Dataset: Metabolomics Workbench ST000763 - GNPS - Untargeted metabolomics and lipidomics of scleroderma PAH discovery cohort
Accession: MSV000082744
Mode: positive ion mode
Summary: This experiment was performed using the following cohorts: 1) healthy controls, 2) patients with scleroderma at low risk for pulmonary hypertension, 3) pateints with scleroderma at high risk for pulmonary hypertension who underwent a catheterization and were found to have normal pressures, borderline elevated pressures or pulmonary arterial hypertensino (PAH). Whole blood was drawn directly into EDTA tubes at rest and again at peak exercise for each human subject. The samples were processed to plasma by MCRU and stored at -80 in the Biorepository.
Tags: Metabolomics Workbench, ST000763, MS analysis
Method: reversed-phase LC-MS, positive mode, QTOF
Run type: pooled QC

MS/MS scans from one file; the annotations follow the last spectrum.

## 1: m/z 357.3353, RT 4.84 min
mass=340.3607;height=54
mass=340.3268;height=38
mass=340.2754;height=20
mass=339.3257;height=1000 <C22H43O2+>
mass=270.1766;height=20
mass=267.2703;height=171
mass=256.1669;height=52
mass=249.2582;height=29
mass=123.1175;height=22
mass=109.1027;height=23
mass=102.1292;height=33
mass=97.1020;height=21
mass=95.0853;height=37
mass=88.1130;height=63
mass=85.1018;height=22
mass=81.0727;height=24
mass=57.0739;height=31
## 2: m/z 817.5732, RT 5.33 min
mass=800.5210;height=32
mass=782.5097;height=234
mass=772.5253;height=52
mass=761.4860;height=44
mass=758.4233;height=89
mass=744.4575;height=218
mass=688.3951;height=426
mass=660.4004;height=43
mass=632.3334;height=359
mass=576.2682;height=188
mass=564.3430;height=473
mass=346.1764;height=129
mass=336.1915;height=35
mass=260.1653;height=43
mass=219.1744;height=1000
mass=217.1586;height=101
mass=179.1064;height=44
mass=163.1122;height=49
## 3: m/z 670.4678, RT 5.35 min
mass=670.4674;height=399 <C40H64NO7+ (precursor)>
mass=653.4402;height=1000 <C40H61O7+>
mass=533.3549;height=42
mass=519.3674;height=66 <C31H51O6+>
mass=385.2955;height=47 <C22H41O5+>
mass=119.0862;height=264 <C9H11+>
## 4: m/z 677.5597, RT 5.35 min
mass=677.5588;height=1000 <C37H78N2O6P+ (precursor)>
mass=617.1801;height=57
mass=184.0732;height=379 <C5H15NO4P+>
## 5: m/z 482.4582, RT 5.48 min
mass=482.4605;height=220 <C30H60NO3+ (precursor)>
mass=465.4671;height=43
mass=464.4471;height=1000 <C30H58NO2+>
mass=447.4208;height=37
mass=446.4555;height=41
mass=446.4326;height=86
mass=434.4363;height=76 <C29H56NO+>
mass=383.2802;height=20
mass=283.1747;height=57
mass=282.2780;height=127 <C18H36NO+>
mass=264.2681;height=915 <C18H34N+>
mass=252.2714;height=89
mass=89.0607;height=24
mass=88.1142;height=29
## 6: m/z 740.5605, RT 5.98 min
mass=599.5026;height=1000 <C39H67O4+>
mass=184.0731;height=228 <C5H15NO4P+>
## 7: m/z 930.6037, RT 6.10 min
mass=930.5988;height=229 <C49H89NO13P+ (precursor)>
mass=913.5844;height=176 <C49H86O13P+>
mass=758.5740;height=21
mass=653.5512;height=1000
mass=540.3000;height=26
## 8: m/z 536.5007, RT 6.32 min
mass=536.5060;height=243 <C34H66NO3+ (precursor)>
mass=518.4946;height=1000 <C34H64NO2+>
mass=500.4828;height=68 <C34H62NO+>
mass=488.4840;height=42 <C33H62NO+>
mass=280.2639;height=80 <C18H34NO+>
mass=264.2701;height=22
mass=262.2532;height=743 <C18H32N+>
mass=250.2522;height=65 <C17H32N+>
## 9: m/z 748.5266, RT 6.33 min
mass=730.5173;height=64 <C43H73NO6P+>
mass=607.5085;height=609 <C41H67O3+>
mass=482.2677;height=99 <C25H41NO6P+>
mass=390.2777;height=662
mass=388.2613;height=162 <C20H39NO4P+>
mass=361.2747;height=256 <C23H37O3+>
mass=359.2592;height=1000 <C23H35O3+>
mass=292.3020;height=39
mass=186.0775;height=107
mass=185.0770;height=280
mass=184.0737;height=940 <C5H15NO4P+>
## 10: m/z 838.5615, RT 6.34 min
mass=782.5687;height=678 <C44H81NO8P+>
mass=653.5489;height=1000
mass=184.0731;height=203
## 11: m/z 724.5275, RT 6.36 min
mass=724.5270;height=1000 <C41H75NO7P+ (precursor)>
mass=707.5174;height=11
mass=583.5074;height=391 <C39H67O3+>
mass=460.2834;height=13
mass=390.2785;height=39
mass=388.2614;height=68 <C20H39NO4P+>
mass=337.2755;height=142 <C21H37O3+>
mass=335.2586;height=70 <C21H35O3+>
mass=220.1768;height=10
mass=219.1741;height=19 <C15H23O+>
## 12: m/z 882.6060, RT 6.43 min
mass=865.5782;height=156 <C45H86O13P+>
mass=822.5262;height=25
mass=784.5801;height=26
mass=767.5794;height=29
mass=605.5501;height=1000 <C39H73O4+>
## 13: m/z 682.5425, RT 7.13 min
mass=682.5417;height=1000 <C43H72NO5+ (precursor)>
mass=665.5171;height=191 <C43H69O5+>
mass=647.5065;height=182 <C43H67O4+>
mass=622.2961;height=46
mass=510.1996;height=27
mass=509.2055;height=27
mass=385.2784;height=38
mass=361.2766;height=286 <C26H35N+•>
mass=337.2735;height=269 <C21H37O3+>
mass=311.2382;height=22 <C22H31O+>
mass=293.2198;height=29
mass=287.2370;height=36 <C20H31O+>
mass=285.2247;height=25
mass=269.2247;height=54
mass=213.1624;height=18
mass=203.1779;height=32
mass=201.1609;height=14
mass=161.1315;height=28
## 14: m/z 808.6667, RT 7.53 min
mass=806.0065;height=28
mass=790.6544;height=1000 <C48H88NO7+>
mass=788.1340;height=28
mass=749.5704;height=52
mass=749.5109;height=197
mass=736.5483;height=28
mass=646.6155;height=76 <C42H80NO3+>
mass=628.6027;height=440 <C42H78NO2+>
mass=625.5729;height=25
mass=625.5167;height=132
mass=610.5876;height=129
mass=598.5951;height=31
mass=264.2695;height=122 <C18H34N+>
mass=262.2542;height=121 <C18H32N+>
mass=184.0741;height=98
## 15: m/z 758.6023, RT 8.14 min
mass=617.6055;height=82
mass=617.5831;height=204
mass=462.2953;height=90
mass=420.3264;height=391 <C22H47NO4P+>
mass=392.2964;height=59 <C27H38NO+>
mass=367.3165;height=67
mass=339.2897;height=802 <C21H39O3+>
mass=184.0731;height=1000 <C5H15NO4P+>
## 16: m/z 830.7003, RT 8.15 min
mass=830.7066;height=1000 <C48H96NO9+ (precursor)>
mass=823.7204;height=22
mass=822.6947;height=15
mass=821.7053;height=20
mass=812.6874;height=107
mass=668.6527;height=643 <C42H86NO4+>
mass=650.6437;height=241 <C42H84NO3+>
mass=649.6172;height=14
mass=632.6262;height=46
mass=300.2870;height=17
mass=185.0750;height=19
mass=184.0733;height=76 <C9H12O4+•>
## 17: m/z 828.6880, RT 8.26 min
mass=828.6829;height=1000
mass=810.6800;height=86
mass=648.6281;height=37
mass=630.6157;height=25 <C42H80NO2+>
mass=369.3528;height=6
mass=264.2670;height=9
mass=184.0730;height=115 <C9H12O4+•>
## 18: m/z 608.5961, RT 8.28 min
mass=608.5984;height=201 <C39H78NO3+ (precursor)>
mass=591.5980;height=31
mass=591.5731;height=75 <C39H75O3+>
mass=590.5897;height=1000 <C39H76NO2+>
mass=572.5775;height=100 <C39H74NO+>
mass=534.5221;height=83 <C35H68NO2+>
mass=264.2709;height=47
mass=254.2487;height=55 <C16H32NO+>
mass=250.2523;height=40
mass=238.2483;height=24
mass=236.2373;height=363 <C16H30N+>
mass=88.1146;height=40
## 19: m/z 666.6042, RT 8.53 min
mass=666.6045;height=675 <C41H80NO5+ (precursor)>
mass=649.6924;height=34
mass=649.5770;height=133 <C41H77O5+>
mass=648.6331;height=256
mass=631.5659;height=1000 <C41H75O4+>
mass=630.6118;height=40
mass=607.6167;height=31
mass=395.3564;height=25
mass=371.3543;height=23
mass=369.3378;height=242 <C23H45O3+>
mass=367.3183;height=217
mass=365.3098;height=36
mass=341.3000;height=63
mass=339.2904;height=251 <C21H39O3+>
mass=337.2726;height=104 <C21H37O3+>
mass=264.2659;height=22
mass=245.2257;height=27
mass=88.1118;height=24
## 20: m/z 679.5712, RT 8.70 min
mass=679.5662;height=475 <C45H75O4+ (precursor)>
mass=661.6499;height=44
mass=644.5616;height=41
mass=579.4833;height=24
mass=511.2252;height=28
mass=380.3257;height=21
mass=369.3503;height=1000 <C27H45+>
mass=311.2221;height=154 <C18H31O4+>
mass=293.2109;height=198 <C18H29O3+>
mass=287.2802;height=39
mass=273.2515;height=23
mass=259.2435;height=30
mass=257.2244;height=29
mass=243.2062;height=36
mass=203.1796;height=27
mass=161.1331;height=23
mass=147.1173;height=21

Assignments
1 (357.3353): C22H45O3+; most likely C22H44O3 as [M+H]+. No structure assigned. Likely class: Fatty Acyls.
Ranked candidates for C22H44O3 [M+H]+: 3-hydroxybutyl octadecanoate, CCCCCCCCCCCCCCCCCC(=O)OCCC(C)O: 18%; 2-hydroxybutyl octadecanoate, CCCCCCCCCCCCCCCCCC(=O)OCC(O)CC: 4%; not listed: 78%
2 (817.5732): No annotation.
3 (670.4678): Best ion formula, uncertain: C40H64NO7+. Estimated probability 0.87.
4 (677.5597): C37H78N2O6P+; most likely C37H77N2O6P as [M+H]+. No structure assigned. Likely class: Sphingolipids.
5 (482.4582): Head-group and chain ions give ceramide: Cer 18:1;O2/12:0, C30H59NO3, [M+H]+.
6 (740.5605): Ion formula C42H79NO7P+; adduct and structure open. Estimated probability 0.91.
7 (930.6037): phosphatidylinositol; PI 40:5; C49H85O13P; [M+NH4]+.
8 (536.5007): C34H66NO3+; most likely C34H65NO3 as [M+H]+. No structure assigned. Likely class: Sphingolipids. Estimated probability 1.00.
9 (748.5266): Ion formula C43H75NO7P+; adduct and structure open. Likely class: Glycerophospholipids.
10 (838.5615): Fragments are those of a phosphatidylserine. Mass fits PS 40:5, C46H80NO10P, as [M+H]+.
11 (724.5275): C41H75NO7P+; most likely C41H74NO7P as [M+H]+. No structure assigned. Likely class: Glycerophospholipids. Estimated probability 0.99.
12 (882.6060): Fragments are those of a phosphatidylinositol. Mass fits PI 36:1, C45H85O13P, as [M+NH4]+.
13 (682.5425): Ion formula C43H72NO5+; adduct and structure open. Likely class: Glycerolipids. Estimated probability 1.00.
14 (808.6667): C48H90NO8+; most likely C48H89NO8 as [M+H]+. No structure assigned. Likely class: Sphingolipids. Estimated probability 0.96.
15 (758.6023): Ion formula C43H85NO7P+; adduct and structure open. Likely class: Glycerophospholipids. Estimated probability 0.99.
16 (830.7003): C48H96NO9+; most likely C48H95NO9 as [M+H]+. No structure assigned. Likely class: Sphingolipids.
17 (828.6880): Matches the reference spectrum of HexCer 42:1;O3: C48H93NO9, ion [M+H]+. Belongs to hexosylceramide.
18 (608.5961): Ion formula C39H78NO3+; adduct and structure open. Likely class: Sphingolipids.
19 (666.6042): DG 38:2, C41H76O5, [M+NH4]+; diacylglycerol by its class-specific fragments.
20 (679.5712): Ion formula C45H75O4+; adduct and structure open. Likely class: Steroids and steroid derivatives.
